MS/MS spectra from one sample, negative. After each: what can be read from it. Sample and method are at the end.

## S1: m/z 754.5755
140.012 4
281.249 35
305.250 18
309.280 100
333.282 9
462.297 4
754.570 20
Ion C43H81NO7P-, likely [M-H]- of C43H82NO7P; structure open. Class: Glycerophospholipids. Retention 1241 s. Collision energy 30.

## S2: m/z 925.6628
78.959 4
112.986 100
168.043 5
The ion is C49H95N2NaO10P-. Another ion of the same compound would help confirm this. Retention 1240 s. Collision energy 30.

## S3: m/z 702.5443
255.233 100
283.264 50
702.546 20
Ion C39H77NO7P-, likely [M-H]- of C39H78NO7P; structure open. Class: Glycerophospholipids. Retention 1250 s. Collision energy 30.

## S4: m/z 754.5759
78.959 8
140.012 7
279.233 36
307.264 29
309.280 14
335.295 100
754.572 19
Ion C43H81NO7P-, likely [M-H]- of C43H82NO7P; structure open. Class: Glycerophospholipids. Retention 1252 s. Collision energy 30.

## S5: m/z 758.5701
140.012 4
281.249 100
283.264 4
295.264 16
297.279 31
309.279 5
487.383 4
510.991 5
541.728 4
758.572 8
Fragments are those of a phosphatidylethanolamine. Mass fits PE 18:1_19:0, C42H82NO8P, as [M-H]-. Double-bond positions are not determined. Retention 1251 s. Collision energy 30.

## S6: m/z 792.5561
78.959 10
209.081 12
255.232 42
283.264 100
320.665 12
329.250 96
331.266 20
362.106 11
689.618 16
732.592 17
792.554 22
Ion C45H79NO8P-, likely [M-H]- of C45H80NO8P; structure open. Class: Glycerophospholipids. Retention 1252 s. Collision energy 30.

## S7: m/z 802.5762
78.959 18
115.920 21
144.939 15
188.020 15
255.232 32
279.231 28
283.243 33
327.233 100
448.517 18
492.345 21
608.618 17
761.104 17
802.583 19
Ion C47H81NO7P-, likely [M-H]- of C47H82NO7P; structure open. Class: Glycerophospholipids. Retention 1244 s. Collision energy 30.

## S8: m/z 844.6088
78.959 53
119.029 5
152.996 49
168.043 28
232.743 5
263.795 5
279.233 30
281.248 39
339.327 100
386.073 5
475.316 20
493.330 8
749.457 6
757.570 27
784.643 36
The ion is C46H87NO10P-. Class: Glycerophospholipids. Retention 1248 s. Collision energy 30.

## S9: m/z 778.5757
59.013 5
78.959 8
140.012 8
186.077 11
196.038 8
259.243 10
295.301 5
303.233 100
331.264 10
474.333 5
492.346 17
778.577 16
The ion is C45H81NO7P-. Class: Glycerophospholipids. Retention 1243 s. Collision energy 30.

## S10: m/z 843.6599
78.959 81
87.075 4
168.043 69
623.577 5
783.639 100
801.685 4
SM 41:2;O2, C46H91N2O6P, [M+HCOO]-; sphingomyelin by its class-specific fragments. Retention 1244 s. Collision energy 30.

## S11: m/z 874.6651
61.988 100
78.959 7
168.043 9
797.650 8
No confident match or formula. Retention 1241 s. Collision energy 30.

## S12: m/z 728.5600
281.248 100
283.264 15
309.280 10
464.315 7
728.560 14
Ion C41H79NO7P-, likely [M-H]- of C41H80NO7P; structure open. Class: Glycerophospholipids. Retention 1252 s. Collision energy 30.

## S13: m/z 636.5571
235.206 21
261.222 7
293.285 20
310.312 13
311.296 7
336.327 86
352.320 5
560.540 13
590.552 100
The ion is C39H74NO5-. Class: Fatty Acyls. Retention 1253 s. Collision energy 30.

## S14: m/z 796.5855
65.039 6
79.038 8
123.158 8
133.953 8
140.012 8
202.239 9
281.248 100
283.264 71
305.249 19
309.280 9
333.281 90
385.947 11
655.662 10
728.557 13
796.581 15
Lipid: PE 18:0_22:3 (C45H84NO8P, [M-H]-). Retention 1251 s. Collision energy 30.

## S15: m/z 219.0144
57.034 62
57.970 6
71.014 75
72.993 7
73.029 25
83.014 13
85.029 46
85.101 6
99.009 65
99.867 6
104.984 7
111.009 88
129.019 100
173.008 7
The ion is C7H7O8-. Retention 1250 s. Collision energy 30.

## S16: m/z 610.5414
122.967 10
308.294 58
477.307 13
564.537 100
The ion is C37H72NO5-. Class: Sphingolipids. Retention 1249 s. Collision energy 30.

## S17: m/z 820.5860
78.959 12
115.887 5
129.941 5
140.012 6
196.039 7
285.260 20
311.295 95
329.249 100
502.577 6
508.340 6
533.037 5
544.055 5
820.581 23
[M-H]- of PE 20:0_22:5, C47H84NO8P (rule-based lipid annotation). Retention 1242 s. Collision energy 30.

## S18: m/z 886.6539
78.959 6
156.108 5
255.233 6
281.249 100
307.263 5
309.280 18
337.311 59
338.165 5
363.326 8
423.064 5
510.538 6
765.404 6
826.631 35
PC 18:1_22:1, C48H92NO8P, [M+HCOO]-; phosphatidylcholine by its class-specific fragments. Double-bond positions are not determined. Retention 1246 s. Collision energy 30.

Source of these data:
Acquired on: Thermo Q Exactive Orbitrap
Sample metadata: method: negative mode; run type: pooled QC; material: Heart; genotype: CHCHD10 S55L Het; chromatography: Reversed phase; Imtakt Cadenza CD-C18 (150 x 2.1mm, 3um)
Title: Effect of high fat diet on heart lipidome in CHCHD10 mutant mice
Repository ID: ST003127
